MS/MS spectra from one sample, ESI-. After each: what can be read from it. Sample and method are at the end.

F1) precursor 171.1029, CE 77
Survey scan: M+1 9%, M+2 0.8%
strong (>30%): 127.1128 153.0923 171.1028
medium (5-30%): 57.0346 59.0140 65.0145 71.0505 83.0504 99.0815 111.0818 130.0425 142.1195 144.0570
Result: Composition C9H15O3-; not identified further. (p = 1.00). Eluted at 1.6 min.
Peak assignments: m/z 171.1028 precursor; m/z 153.0923 C9H13O2- loss of H2O; m/z 127.1128 C8H15O- loss of CO2; m/z 111.0818 C7H11O- loss of C2H4O2; m/z 99.0815 C6H11O- loss of C3H4O2; m/z 83.0504 C5H7O- loss of C4H8O2; m/z 71.0505 C4H7O- loss of C5H8O2; m/z 59.0140 C2H3O2- loss of C7H12O; m/z 57.0346 C3H5O- loss of C6H10O2

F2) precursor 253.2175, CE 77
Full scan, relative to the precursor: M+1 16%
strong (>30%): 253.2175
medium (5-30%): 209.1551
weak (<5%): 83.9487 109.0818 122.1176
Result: Composition C16H29O2-; not identified further. May be an in-source fragment. (p = 1.00). Eluted at 2.1 min.
Peak assignments: m/z 253.2175 precursor; m/z 209.1551 C13H21O2- loss of C3H8

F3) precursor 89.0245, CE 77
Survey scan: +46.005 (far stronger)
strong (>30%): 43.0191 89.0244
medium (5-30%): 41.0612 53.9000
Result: Composition C3H5O3-; not identified further. (p = 1.00). Eluted at 2.7 min.
Peak assignments: m/z 89.0244 precursor; m/z 43.0191 C2H3O- loss of CH2O2

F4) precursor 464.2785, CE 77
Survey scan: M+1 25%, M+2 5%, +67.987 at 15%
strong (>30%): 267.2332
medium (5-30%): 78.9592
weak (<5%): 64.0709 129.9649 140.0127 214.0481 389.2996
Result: [M-H]- of LPE 17:1, C22H44NO7P (rule-based lipid annotation). Eluted at 1.6 min.
Peak assignments: m/z 267.2332 C17H31O2- loss of C5H12NO5P; m/z 78.9592 O3P-

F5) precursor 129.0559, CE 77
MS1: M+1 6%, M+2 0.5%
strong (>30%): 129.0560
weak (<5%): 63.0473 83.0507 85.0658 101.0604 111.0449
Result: Composition C6H9O3-; not identified further. (p = 1.00). Eluted at 1.7 min.
Peak assignments: m/z 129.0560 precursor; m/z 111.0449 C6H7O2- loss of H2O; m/z 101.0604 C5H9O2- loss of CO; m/z 85.0658 C5H9O- loss of CO2; m/z 83.0507 C5H7O- loss of CH2O2

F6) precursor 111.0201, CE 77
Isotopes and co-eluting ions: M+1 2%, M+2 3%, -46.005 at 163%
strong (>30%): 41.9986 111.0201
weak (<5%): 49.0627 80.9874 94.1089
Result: Composition C4H3N2O2-; not identified further. (p = 1.00). Eluted at 2.0 min.
Peak assignments: m/z 111.0201 precursor; m/z 41.9986 CNO- loss of C3H3NO

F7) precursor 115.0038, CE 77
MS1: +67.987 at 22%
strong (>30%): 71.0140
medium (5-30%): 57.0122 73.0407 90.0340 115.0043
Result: C4H3O4-; most likely C4H4O4 as [M-H]-. No structure assigned. (p = 0.96). Eluted at 2.9 min.
Possible structures for C4H4O4 [M-H]- (probability): Fumaric acid, O=C(O)C=CC(=O)O: 48%; 2-oxooxetane-3-carboxylic acid, O=C(O)C1COC1=O: 10%; 2-methyl-3-oxooxirane-2-carboxylic acid, CC1(C(=O)O)OC1=O: 6%; other: 36%
Peak assignments: m/z 115.0043 precursor; m/z 71.0140 C3H3O2- loss of CO2

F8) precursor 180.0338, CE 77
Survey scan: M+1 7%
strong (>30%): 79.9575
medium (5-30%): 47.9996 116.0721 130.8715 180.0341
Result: C5H10NO4S-; most likely C5H11NO4S as [M-H]-. No structure assigned. Likely class: Organic sulfonic acids and derivatives. (p = 0.97). Eluted at 1.8 min.
Possible structures for C5H11NO4S [M-H]- (probability): Acamprosate, CC(=O)NCCCS(=O)(=O)O: 48%; 2-(propanoylamino)ethanesulfonic acid, CCC(=O)NCCS(=O)(=O)O: 10%; other: 42%
Peak assignments: m/z 180.0341 precursor; m/z 116.0721 C5H10NO2- loss of O2S

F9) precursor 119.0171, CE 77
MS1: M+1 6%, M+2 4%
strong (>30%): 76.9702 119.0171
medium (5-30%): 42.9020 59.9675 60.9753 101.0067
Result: Tentative composition C4H7O2S-. Likely class: Sulfonyls. (p = 0.51). Eluted at 3.1 min.
Peak assignments: m/z 119.0171 precursor; m/z 101.0067 C4H5OS- loss of H2O; m/z 76.9702 CHO2S- loss of C3H6; m/z 60.9753 CHOS- loss of C3H6O

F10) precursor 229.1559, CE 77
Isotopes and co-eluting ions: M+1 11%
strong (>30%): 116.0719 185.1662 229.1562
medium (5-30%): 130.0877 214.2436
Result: C11H21N2O3-; most likely C11H22N2O3 as [M-H]-. No structure assigned. Likely class: Carboxylic acids and derivatives. (p = 1.00). Eluted at 3.0 min.
Possible structures for C11H22N2O3 [M-H]- (probability): Valylleucine, CC(C)CC(NC(=O)C(N)C(C)C)C(=O)O: 24%; ValylIsoleucine, CCC(C)C(NC(=O)C(N)C(C)C)C(=O)O: 15%; Leucylvaline, CC(C)CC(N)C(=O)NC(C(=O)O)C(C)C: 3%; other: 58%
Peak assignments: m/z 229.1562 precursor; m/z 185.1662 C10H21N2O- loss of CO2; m/z 130.0877 C6H12NO2- loss of C5H9NO; m/z 116.0719 C5H10NO2- loss of C6H11NO

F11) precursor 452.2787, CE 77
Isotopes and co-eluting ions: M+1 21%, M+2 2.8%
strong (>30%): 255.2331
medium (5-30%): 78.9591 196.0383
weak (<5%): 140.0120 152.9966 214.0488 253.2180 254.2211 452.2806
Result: [M-H]- of LPE 16:0, C21H44NO7P (rule-based lipid annotation). Eluted at 1.6 min.
Peak assignments: m/z 452.2806 precursor; m/z 255.2331 C16H31O2- loss of C5H12NO5P; m/z 196.0383 C5H11NO5P-; m/z 140.0120 C2H7NO4P-; m/z 78.9591 O3P-

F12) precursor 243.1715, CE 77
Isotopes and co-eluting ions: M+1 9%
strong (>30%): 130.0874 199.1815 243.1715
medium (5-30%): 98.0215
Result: C12H23N2O3-; most likely C12H24N2O3 as [M-H]-. No structure assigned. Likely class: Carboxylic acids and derivatives. (p = 0.92). Eluted at 2.4 min.
Possible structures for C12H24N2O3 [M-H]- (probability): H-Leu-Ile-OH, CCC(C)C(NC(=O)C(N)CC(C)C)C(=O)O: 28%; Leucylleucine, CC(C)CC(N)C(=O)NC(CC(C)C)C(=O)O: 11%; H-Ile-Leu-OH, CCC(C)C(N)C(=O)NC(CC(C)C)C(=O)O: 3%; CCCNC(C)C(=O)NC(C(=O)O)C(C)CC (in silico): 3%; other: 55%
Peak assignments: m/z 243.1715 precursor; m/z 199.1815 C11H23N2O- loss of CO2; m/z 130.0874 C6H12NO2- loss of C6H11NO

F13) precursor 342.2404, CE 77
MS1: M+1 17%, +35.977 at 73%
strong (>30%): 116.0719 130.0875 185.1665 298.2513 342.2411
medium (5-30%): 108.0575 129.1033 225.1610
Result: C17H32N3O4-; most likely C17H33N3O4 as [M-H]-. No structure assigned. (p = 0.99). Eluted at 2.0 min.
Peak assignments: m/z 342.2411 precursor; m/z 298.2513 C16H32N3O2- loss of CO2; m/z 225.1610 C12H21N2O2- loss of C5H11NO2; m/z 185.1665 C10H21N2O- loss of C7H11NO3; m/z 130.0875 C6H12NO2-; m/z 129.1033 C6H13N2O-; m/z 116.0719 C5H10NO2-; m/z 108.0575 C5H6N3-

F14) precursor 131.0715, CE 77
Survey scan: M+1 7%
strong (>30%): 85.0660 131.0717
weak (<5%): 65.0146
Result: Composition C6H11O3-; not identified further. (p = 1.00). Eluted at 2.4 min.
Peak assignments: m/z 131.0717 precursor; m/z 85.0660 C5H9O- loss of CH2O2

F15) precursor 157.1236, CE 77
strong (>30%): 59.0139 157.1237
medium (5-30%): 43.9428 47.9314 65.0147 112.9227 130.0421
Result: C9H17O2-; most likely C9H18O2 as [M-H]-. No structure assigned. (p = 0.96). Eluted at 2.2 min.
Possible structures for C9H18O2 [M-H]- (probability): 3,5,5-trimethyl-hexanoic acid, CC(CC(=O)O)CC(C)(C)C: 33%; Heptyl acetate, CCCCCCCOC(C)=O: 3%; other: 64%
Peak assignments: m/z 157.1237 precursor; m/z 59.0139 C2H3O2- loss of C7H14

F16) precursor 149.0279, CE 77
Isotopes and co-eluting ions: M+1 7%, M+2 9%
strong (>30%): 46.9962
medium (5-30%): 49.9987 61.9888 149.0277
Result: Composition C5H9O3S-; not identified further. (p = 0.99). Eluted at 3.0 min.
Possible structures for C5H10O3S [M-H]- (probability): 2-hydroxy-4-(methylthio)butanoate, CSCCC(O)C(=O)O: 22%; other: 78%
Peak assignments: m/z 149.0277 precursor; m/z 46.9962 CH3S- loss of C4H6O3

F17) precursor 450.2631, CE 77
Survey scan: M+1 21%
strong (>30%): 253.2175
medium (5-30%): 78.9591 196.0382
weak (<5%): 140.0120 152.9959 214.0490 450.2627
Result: Fragments are those of a lysophosphatidylethanolamine. Mass fits LPE 16:1, C21H42NO7P, as [M-H]-. Eluted at 1.7 min.
Peak assignments: m/z 450.2627 precursor; m/z 253.2175 C16H29O2- loss of C5H12NO5P; m/z 196.0382 C5H11NO5P-; m/z 78.9591 O3P-

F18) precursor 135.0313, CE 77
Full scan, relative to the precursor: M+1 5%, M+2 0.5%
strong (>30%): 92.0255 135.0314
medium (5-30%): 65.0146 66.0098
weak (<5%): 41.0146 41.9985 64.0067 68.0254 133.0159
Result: Composition C5H3N4O-; not identified further. Likely class: Imidazopyrimidines. (p = 1.00). Eluted at 2.8 min.
Peak assignments: m/z 135.0314 precursor; m/z 92.0255 C4H2N3- loss of HNCO; m/z 65.0146 C3HN2- loss of C2H2N2O

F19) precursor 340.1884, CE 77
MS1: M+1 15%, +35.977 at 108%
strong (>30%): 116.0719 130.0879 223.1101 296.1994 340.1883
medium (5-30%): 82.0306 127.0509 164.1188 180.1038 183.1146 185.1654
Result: Composition C16H26N3O5-; not identified further. (p = 0.99). Eluted at 2.1 min.
Peak assignments: m/z 340.1883 precursor; m/z 185.1654 C10H21N2O- loss of C6H5NO4; m/z 183.1146 C9H15N2O2- loss of C7H11NO3; m/z 180.1038 C10H14NO2- loss of C6H12N2O3; m/z 164.1188 C9H14N3- loss of C7H12O5; m/z 130.0879 C6H12NO2-; m/z 127.0509 C5H7N2O2-; m/z 116.0719 C5H10NO2-; m/z 82.0306 C4H4NO-

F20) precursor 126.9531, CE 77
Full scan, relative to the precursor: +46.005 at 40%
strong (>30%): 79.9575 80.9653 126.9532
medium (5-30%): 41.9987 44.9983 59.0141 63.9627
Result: CH3O3S2-; most likely CH4O3S2 as [M-H]-. No structure assigned. (p = 0.98). Eluted at 2.2 min.
Possible structures for CH4O3S2 [M-H]- (probability): sulfanylmethanesulfonic acid, O=S(=O)(O)CS: 38%; sulfosulfanylmethane, CSS(=O)(=O)O: 37%; other: 25%
Peak assignments: m/z 126.9532 precursor; m/z 80.9653 HO3S- loss of CH2S; m/z 44.9983 CHO2- loss of H2OS2

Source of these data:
Sample origin: Escherichia coli
Acquired on: Thermo Orbitrap Exploris 240
Preparation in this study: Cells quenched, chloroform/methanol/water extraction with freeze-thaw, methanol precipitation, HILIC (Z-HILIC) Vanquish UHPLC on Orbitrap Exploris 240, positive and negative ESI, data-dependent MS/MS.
Material: bacterial cell pellet
Dose: 4x MIC
Time: 4 h
Strain: clinical isolate
Dataset: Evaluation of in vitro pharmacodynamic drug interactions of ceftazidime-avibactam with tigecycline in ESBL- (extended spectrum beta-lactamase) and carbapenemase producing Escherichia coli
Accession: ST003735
